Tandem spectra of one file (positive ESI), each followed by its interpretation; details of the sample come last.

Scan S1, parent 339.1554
339.1563 100 = precursor
321.1448 29 = C16H21N2O5+ loss of H2O
307.1284 27 = C15H19N2O5+ loss of CH4O
101.0597 16 = C5H9O2+
322.1274 12
145.0861 12 = C7H13O3+
321.1059 11
289.1180 10 = C15H17N2O4+ loss of CH6O2
275.1010 7
304.1175 7 = C16H18NO5+ loss of H2O + NH3
-> Composition C16H23N2O6+; not identified further. Retention time: 2.9 min.

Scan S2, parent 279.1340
279.1346 100 = precursor
261.1237 32 = C14H17N2O3+ loss of H2O
95.0493 10 = C6H7O+
229.0976 9 = C13H13N2O2+ loss of CH6O2
247.1082 7 = C13H15N2O3+ loss of CH4O
174.0791 3 = C10H10N2O+•
175.0872 3 = C10H11N2O+
139.0755 3 = C8H11O2+
201.1040 3
149.0234 3 = C8H5O3+
-> Composition C14H19N2O4+; not identified further. Retention time: 3.0 min.

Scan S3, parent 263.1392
263.1400 100 = precursor
245.1291 23 = C14H17N2O2+ loss of H2O
213.1024 18 = C13H13N2O+ loss of CH6O2
231.1132 13 = C13H15N2O2+ loss of CH4O
158.0966 10 = C11H12N+
111.0442 9 = C6H7O2+
245.0569 9
216.1028 8 = C13H14NO2+ loss of CH5NO
171.0656 8
121.0286 8 = C7H5O2+
-> Composition C14H19N2O3+; not identified further. Retention time: 3.0 min.

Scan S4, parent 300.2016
89.0599 100 = C4H9O2+
133.0861 62 = C6H13O3+
283.1750 49 = C12H27O7+ loss of NH3
177.1126 18
240.1598 9
268.0813 6
208.0970 6
282.0981 6
226.1437 5
282.1339 4
-> C12H26O7, seen as [M+NH4]+; assigned to Hexaethylene glycol, OCCOCCOCCOCCOCCOCCO. Likely class: Organooxygen compounds. Retention time: 3.0 min.
Candidates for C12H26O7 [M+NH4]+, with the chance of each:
0.92 Hexaethylene glycol, OCCOCCOCCOCCOCCOCCO
0.08 something else

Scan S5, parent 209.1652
209.1658 100 = precursor
100.1121 50 = C6H14N+
164.1074 18 = C10H14NO+ loss of C2H7N
192.1025 17
191.1173 16
139.0864 14 = C7H11N2O+ loss of C5H10
93.0699 13 = C7H9+
149.0599 13
83.0858 12 = C6H11+
163.0755 12
-> Composition C12H21N2O+; not identified further. Retention time: 3.0 min.

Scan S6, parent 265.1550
265.1549 100 = precursor
247.1443 62 = C14H19N2O2+ loss of H2O
219.1498 18 = C13H19N2O+ loss of CH2O2
247.1144 4
-> Composition C14H21N2O3+; not identified further. Retention time: 3.1 min.

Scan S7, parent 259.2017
259.2016 100 = precursor
100.1121 85 = C6H14N+
209.1650 21 = C12H21N2O+ loss of CH6O2
227.1756 10 = C12H23N2O2+ loss of CH4O
117.1386 8 = C6H17N2+
111.0441 7 = C6H7O2+
210.1489 5 = C12H20NO2+ loss of CH7NO
83.0857 4 = C6H11+
-> C13H27N2O3+; most likely C13H26N2O3 as [M+H]+. No structure assigned. Retention time: 3.1 min.
Candidates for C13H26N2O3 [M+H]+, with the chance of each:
0.45 methyl 6-(6-aminohexylamino)-6-oxohexanoate, COC(=O)CCCCC(=O)NCCCCCCN
0.18 7-(6-aminohexylamino)-7-oxoheptanoic acid, NCCCCCCNC(=O)CCCCCC(=O)O
0.37 something else

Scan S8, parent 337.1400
337.1394 100 = precursor
319.1286 34 = C16H19N2O5+ loss of H2O
169.0498 17 = C8H9O4+
301.1176 16 = C16H17N2O4+ loss of 2 H2O
305.1128 16 = C15H17N2O5+ loss of CH4O
138.0914 14 = C8H12NO+
139.0391 12 = C7H7O3+
319.1642 9
85.0286 8 = C4H5O2+
166.0502 8 = C8H8NO3+
-> Composition C16H21N2O6+; not identified further. Retention time: 3.1 min.

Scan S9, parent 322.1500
138.0551 100 = C7H8NO2+
126.0551 26 = C6H8NO2+
168.0657 24 = C8H10NO3+
186.0763 19 = C8H12NO4+
144.0657 19 = C6H10NO3+
304.1212 11
290.1222 10
84.0445 8 = C4H6NO+
304.1554 7
98.0603 7 = C5H8NO+
-> C13H24NO8+; most likely C13H23NO8 as [M+H]+. No structure assigned. Retention time: 3.1 min.
Candidates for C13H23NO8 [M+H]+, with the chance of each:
0.30 COC(=O)C(C)OC1C(O)C(CO)OC(OC)C1NC(C)=O
0.03 CC(=O)NC1C(OCCCCC(=O)O)OC(CO)C(O)C1O
0.67 something else

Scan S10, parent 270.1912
103.0755 100 = C5H11O2+
89.0599 67 = C4H9O2+
253.1647 62 = C11H25O6+ loss of NH3
133.0861 45 = C6H13O3+
147.1017 29 = C7H15O3+
177.1124 9 = C8H17O4+ loss of C3H11NO2
-> C11H24O6, seen as [M+NH4]+; assigned to 2,5,8,11,14-Pentaoxahexadecan-16-ol, COCCOCCOCCOCCOCCO. Likely class: Organooxygen compounds. Retention time: 3.2 min.
Candidates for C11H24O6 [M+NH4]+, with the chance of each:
0.95 2,5,8,11,14-Pentaoxahexadecan-16-ol, COCCOCCOCCOCCOCCO
0.05 something else

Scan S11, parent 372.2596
89.0598 100 = C4H9O2+
133.0860 95 = C6H13O3+
327.2015 71 = C14H31O8+ loss of C2H7N
177.1124 28 = C8H17O4+
283.1752 6 = C12H27O7+ loss of C4H11NO
372.2620 6 = precursor
239.1492 6 = C10H23O6+
221.1387 5
-> C16H38NO8+; most likely C16H34O8 as [M+NH4]+. No structure assigned. Retention time: 3.3 min.
Candidates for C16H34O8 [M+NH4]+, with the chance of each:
0.20 CCOCCOCCOCCOCCOCCOCCOCCO
0.80 something else

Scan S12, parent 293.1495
293.1505 100 = precursor
130.0864 24 = C6H12NO2+
275.1390 13 = C15H19N2O3+ loss of H2O
261.1237 9 = C14H17N2O3+ loss of CH4O
136.0759 9 = C8H10NO+
275.1035 4
243.1130 4 = C14H15N2O2+ loss of CH6O2
276.1234 4 = C15H18NO4+ loss of NH3
248.1278 3 = C14H18NO3+ loss of CH3NO
233.1313 3
-> Composition C15H21N2O4+; not identified further. Retention time: 3.3 min.

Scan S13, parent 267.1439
117.0547 100 = C5H9O3+
89.0598 20 = C4H9O2+
133.0860 11 = C6H13O3+
-> C11H23O7+; most likely C11H22O7 as [M+H]+. No structure assigned. Retention time: 3.3 min.
Candidates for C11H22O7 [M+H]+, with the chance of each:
0.37 COC(=O)COCCOCCOCCOCCO
0.63 something else

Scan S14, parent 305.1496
305.1507 100 = precursor
273.1234 74 = C15H17N2O3+ loss of CH4O
245.1289 13 = C14H17N2O2+ loss of C2H4O2
287.1385 10 = C16H19N2O3+ loss of H2O
115.0755 5 = C6H11O2+
129.0182 5 = C5H5O4+
244.1197 5
-> C16H21N2O4+; most likely C16H20N2O4 as [M+H]+. No structure assigned. Retention time: 3.3 min.
Candidates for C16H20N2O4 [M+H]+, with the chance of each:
0.11 Tomaymycin, CC=C1CC2C(OC)Nc3cc(O)c(OC)cc3C(=O)N2C1
0.89 something else

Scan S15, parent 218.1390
100.0758 100 = C5H10NO+
115.0755 17 = C6H11O2+
132.1020 8 = C6H14NO2+ loss of C4H6O2
82.0653 8 = C5H8N+
168.1021 6 = C9H14NO2+ loss of CH6O2
144.0656 5 = C6H10NO3+ loss of C4H10O
218.1381 5 = precursor
158.0815 5 = C7H12NO3+ loss of C3H8O
-> Composition C10H20NO4+; not identified further. Retention time: 3.3 min.

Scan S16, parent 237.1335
99.0441 100 = C5H7O2+
87.0442 23 = C4H7O2+
89.0598 12 = C4H9O2+
205.1077 6 = C9H17O5+ loss of CH4O
131.0704 6 = C6H11O3+
117.0547 6 = C5H9O3+
133.0860 4 = C6H13O3+
-> Composition C10H21O6+; not identified further. Likely class: Carboxylic acids and derivatives. Retention time: 3.4 min.

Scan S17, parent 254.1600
99.0442 100 = C5H7O2+
205.1073 23 = C9H17O5+ loss of CH7NO
237.1336 21 = C10H21O6+ loss of NH3
87.0442 20 = C4H7O2+
89.0598 13 = C4H9O2+
159.0654 12 = C7H11O4+ loss of C3H13NO2
131.0704 11 = C6H11O3+
187.0602 9
133.0860 7 = C6H13O3+
117.0547 7 = C5H9O3+
-> C10H24NO6+; most likely C10H20O6 as [M+NH4]+. No structure assigned. Retention time: 3.4 min.
Candidates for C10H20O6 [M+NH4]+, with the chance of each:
0.21 methyl 3-[2-[2-(2-hydroxyethoxy)ethoxy]ethoxy]propanoate, COC(=O)CCOCCOCCOCCO
0.03 COCCOC(=O)CCOCCOCCO (in silico)
0.76 something else

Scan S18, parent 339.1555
339.1557 100 = precursor
307.1288 54 = C15H19N2O5+ loss of CH4O
321.1438 27 = C16H21N2O5+ loss of H2O
322.1340 23
279.1336 13 = C14H19N2O4+ loss of C2H4O2
289.1181 13 = C15H17N2O4+ loss of CH6O2
261.1226 11
136.0759 11 = C8H10NO+
179.0704 9 = C10H11O3+
137.0599 8 = C8H9O2+
-> Composition C16H23N2O6+; not identified further. Retention time: 3.5 min.

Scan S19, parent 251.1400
105.0700 100 = C8H9+
251.1396 93 = precursor
120.0808 77 = C8H10N+
122.0965 62 = C8H12N+
234.1126 58 = C13H16NO3+ loss of NH3
84.0445 19 = C4H6NO+
145.0859 12 = C7H13O3+
205.1360 11
219.1149 11
99.0441 10 = C5H7O2+
-> Tentative composition C13H19N2O3+. This ion alone may not settle the call. Retention time: 3.5 min.

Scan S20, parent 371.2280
89.0598 100 = C4H9O2+
133.0860 57 = C6H13O3+
177.1123 12 = C8H17O4+
87.0442 4 = C4H7O2+
-> Composition C16H35O9+; not identified further. Likely class: Organooxygen compounds. Retention time: 3.6 min.

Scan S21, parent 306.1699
306.1695 100 = precursor
274.1445 17 = C16H20NO3+ loss of CH4O
288.1599 13 = C17H22NO3+ loss of H2O
256.1340 10 = C16H18NO2+ loss of CH6O2
96.0808 9 = C6H10N+
228.1387 6 = C15H18NO+ loss of C2H6O3
260.1650 4 = C16H22NO2+ loss of CH2O2
205.0860 3 = C12H13O3+
214.0871 2
288.1249 2
-> C17H24NO4+; most likely C17H23NO4 as [M+H]+. No structure assigned. Retention time: 3.7 min.

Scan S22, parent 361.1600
138.0551 100 = C7H8NO2+
144.0657 24 = C6H10NO3+
168.0657 18 = C8H10NO3+
126.0551 15 = C6H8NO2+
176.0919 14 = C7H14NO4+
186.0763 9 = C8H12NO4+
116.0707 9 = C5H10NO2+
96.0445 6 = C5H6NO+
98.0602 5 = C5H8NO+
104.0707 4 = C4H10NO2+
-> Tentative composition C15H25N2O8+. Retention time: 3.7 min.
Candidates, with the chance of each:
0.09 COC(=O)C(C)NC(=O)C(C)OC1C(O)C2COC(O2)C1NC(C)=O as [M+H]+ (in silico)
0.04 COC(=O)C(C)NC(=O)C(C)OC1C(O)C(CO)OC(O)C1NC(C)=O as [M+H-H2O]+ (in silico)
0.87 something else

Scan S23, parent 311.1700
117.0547 100 = C5H9O3+
89.0598 28 = C4H9O2+
133.0860 12 = C6H13O3+
233.1293 5
-> Composition C13H27O8+; not identified further. Retention time: 3.7 min.

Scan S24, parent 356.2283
117.0547 100 = C5H9O3+
187.0602 65 = C8H11O5+
311.1697 37 = C13H27O8+ loss of C2H7N
127.0390 31 = C6H7O3+
155.0340 30 = C7H7O4+
89.0598 24 = C4H9O2+
279.1073 20
133.0860 18 = C6H13O3+
85.0286 14 = C4H5O2+
356.2263 14 = precursor
-> C15H34NO8+; most likely C15H30O8 as [M+NH4]+. No structure assigned. Retention time: 3.7 min.

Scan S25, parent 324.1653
155.0704 100 = C8H11O3+
257.1021 87 = C12H17O6+ loss of CH9NO2
215.0916 59 = C10H15O5+
123.0441 27 = C7H7O2+
183.0653 25
225.0759 20 = C11H13O5+ loss of C2H13NO3
197.0809 17 = C10H13O4+
95.0491 14 = C6H7O+
169.0496 12 = C8H9O4+
151.0390 12 = C8H7O3+
-> C13H26NO8+; most likely C13H22O8 as [M+NH4]+. No structure assigned. Retention time: 3.8 min.

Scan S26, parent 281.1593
99.0442 100 = C5H7O2+
87.0442 37 = C4H7O2+
89.0598 22 = C4H9O2+
117.0547 13 = C5H9O3+
131.0704 11 = C6H11O3+
161.0812 9 = C7H13O4+
133.0860 8 = C6H13O3+
249.1262 4
-> C12H25O7+; most likely C12H24O7 as [M+H]+. No structure assigned. Retention time: 3.8 min.
Candidates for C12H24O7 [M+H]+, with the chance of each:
0.30 COC(=O)CCOCCOCCOCCOCCO
0.04 COCCOC(=O)CCOCCOCCOCCO (in silico)
0.66 something else

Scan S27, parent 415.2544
89.0599 100 = C4H9O2+
133.0861 57 = C6H13O3+
177.1125 12 = C8H17O4+
87.0443 6 = C4H7O2+
-> Formula C18H38O10, ion [M+H]+. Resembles Nonaethylene glycol (C(COCCOCCO)OCCOCCOCCOCCOCCOCCO) but not peak for peak; possibly an isomer. Retention time: 3.8 min.

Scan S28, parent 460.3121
89.0599 100 = C4H9O2+
133.0861 93 = C6H13O3+
415.2545 44 = C18H39O10+ loss of C2H7N
177.1125 38 = C8H17O4+
283.1748 17 = C12H27O7+
407.1349 13
425.1480 10
379.1403 10
347.1131 9
447.3489 9
-> C20H46NO10+; most likely C20H42O10 as [M+NH4]+. No structure assigned. Retention time: 3.9 min.

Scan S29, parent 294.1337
262.1075 100 = C14H16NO4+ loss of CH4O
294.1338 47 = precursor
276.1228 12 = C15H18NO4+ loss of H2O
202.0864 10 = C12H12NO2+ loss of C3H8O3
234.1125 8 = C13H16NO3+ loss of C2H4O2
188.0708 7 = C11H10NO2+
174.0914 7 = C11H12NO+
230.0814 6 = C13H12NO3+ loss of C2H8O2
120.0811 6 = C8H10N+
160.0759 6 = C10H10NO+
-> Composition C15H20NO5+; not identified further. Retention time: 3.9 min.

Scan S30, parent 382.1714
155.0341 100 = C7H7O4+
83.0494 73 = C5H7O+
111.0442 70 = C6H7O2+
127.0391 50 = C6H7O3+
157.0499 50 = C7H9O4+
99.0442 46 = C5H7O2+
125.0599 41 = C7H9O2+
143.0705 40 = C7H11O3+
85.0286 28 = C4H5O2+
123.0078 20
-> C15H28NO10+; most likely C15H24O10 as [M+NH4]+. No structure assigned. Retention time: 3.9 min.

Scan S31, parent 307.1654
307.1659 100 = precursor
248.1284 61 = C14H18NO3+ loss of C2H5NO
289.1544 15 = C16H21N2O3+ loss of H2O
220.0974 14 = C12H14NO3+ loss of C4H9NO
233.1297 14 = C13H17N2O2+ loss of C3H6O2
275.1393 14 = C15H19N2O3+ loss of CH4O
188.0710 9 = C11H10NO2+
127.0756 9 = C7H11O2+
275.1035 7
131.0706 6 = C6H11O3+
-> Composition C16H23N2O4+; not identified further. Retention time: 3.9 min.

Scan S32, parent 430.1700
395.1342 100 = C19H23O9+ loss of H2O + NH3
377.1215 72
349.1293 55 = C18H21O7+ loss of CH7NO3
317.1024 46 = C17H17O6+
335.1128 43 = C17H19O7+ loss of C2H9NO3
413.1472 41
367.1400 41 = C18H23O8+ loss of CH5NO2
331.1179 40 = C18H19O6+ loss of CH9NO4
363.1087 35 = C18H19O8+ loss of CH9NO2
381.1184 35 = C18H21O9+ loss of CH7NO
-> Composition C19H28NO10+; not identified further. Retention time: 3.9 min.

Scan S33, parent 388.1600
353.1235 100 = C17H21O8+ loss of H2O + NH3
307.1176 59 = C16H19O6+ loss of CH7NO3
325.1289 58 = C16H21O7+ loss of CH5NO2
335.1124 57 = C17H19O7+ loss of 2 H2O + NH3
293.1019 56 = C15H17O6+ loss of C2H9NO3
371.1329 49 = C17H23O9+ loss of NH3
89.0599 39 = C4H9O2+
275.0917 38 = C15H15O5+
133.0861 35 = C6H13O3+
247.0968 35 = C14H15O4+
-> Composition C17H26NO9+; not identified further. Retention time: 4.0 min.

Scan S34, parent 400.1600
365.1236 100 = C18H21O8+ loss of H2O + NH3
271.2018 72
383.1316 64
347.1130 63 = C18H19O7+ loss of 2 H2O + NH3
319.1183 58 = C17H19O6+ loss of CH7NO3
337.1287 52 = C17H21O7+ loss of CH5NO2
112.1123 52
101.0598 47 = C5H9O2+
89.0598 39 = C4H9O2+
347.1500 39
-> Composition C18H26NO9+; not identified further. Retention time: 4.0 min.

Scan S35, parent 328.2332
89.0599 100 = C4H9O2+
133.0861 43 = C6H13O3+
147.1017 32 = C7H15O3+
311.2059 30 = C14H31O7+ loss of NH3
103.0755 28 = C5H11O2+
195.1230 15 = C8H19O5+
296.1136 13
310.1294 12
117.0547 10 = C5H9O3+
293.1391 10
-> C14H34NO7+; most likely C14H30O7 as [M+NH4]+. No structure assigned. Retention time: 4.0 min.
Candidates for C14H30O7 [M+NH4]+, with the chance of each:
0.10 OCCCOCCOCCOCCOCCOCCCO
0.05 OCCCOCCCOCCOCCOCCOCCO (in silico)
0.04 CC(O)COC(C)COCCOCCOCCOCCO (in silico)
0.81 something else

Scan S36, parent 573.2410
144.0657 100 = C6H10NO3+
182.0814 91 = C9H12NO3+
150.0553 49 = C8H8NO2+
210.0764 43 = C10H12NO4+
84.0446 41 = C4H6NO+
212.1186 40 = C13H14N3+
269.1133 36 = C12H17N2O5+
227.1031 34 = C10H15N2O4+
255.0975 25 = C11H15N2O5+
122.0600 23 = C7H8NO+
-> Composition C24H37N4O12+; not identified further. Retention time: 4.0 min.

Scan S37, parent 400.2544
117.0548 100 = C5H9O3+
365.1242 41
133.0862 34 = C6H13O3+
89.0599 30 = C4H9O2+
355.1972 24 = C15H31O9+ loss of C2H7N
383.1328 23
347.1127 22
337.1285 18
319.1176 17
101.0598 17 = C5H9O2+
-> C17H38NO9+; most likely C17H34O9 as [M+NH4]+. No structure assigned. Retention time: 4.1 min.
Candidates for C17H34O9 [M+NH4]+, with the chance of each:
0.44 CCOC(=O)CCOCCOCCOCCOCCOCCOCCO
0.03 CCOCCOCCOCCOCCOCCOCCOCC(=O)OC
0.53 something else

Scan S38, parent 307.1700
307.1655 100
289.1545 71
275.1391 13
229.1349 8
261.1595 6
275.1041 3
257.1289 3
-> Unknown. Retention time: 4.1 min.

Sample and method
Source given for the study: environmental samples
Acquired on: Q Exactive
Material: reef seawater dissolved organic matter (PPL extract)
Extract: solid-phase extraction (PPL)
Setting: coral reef, Moorea
Study: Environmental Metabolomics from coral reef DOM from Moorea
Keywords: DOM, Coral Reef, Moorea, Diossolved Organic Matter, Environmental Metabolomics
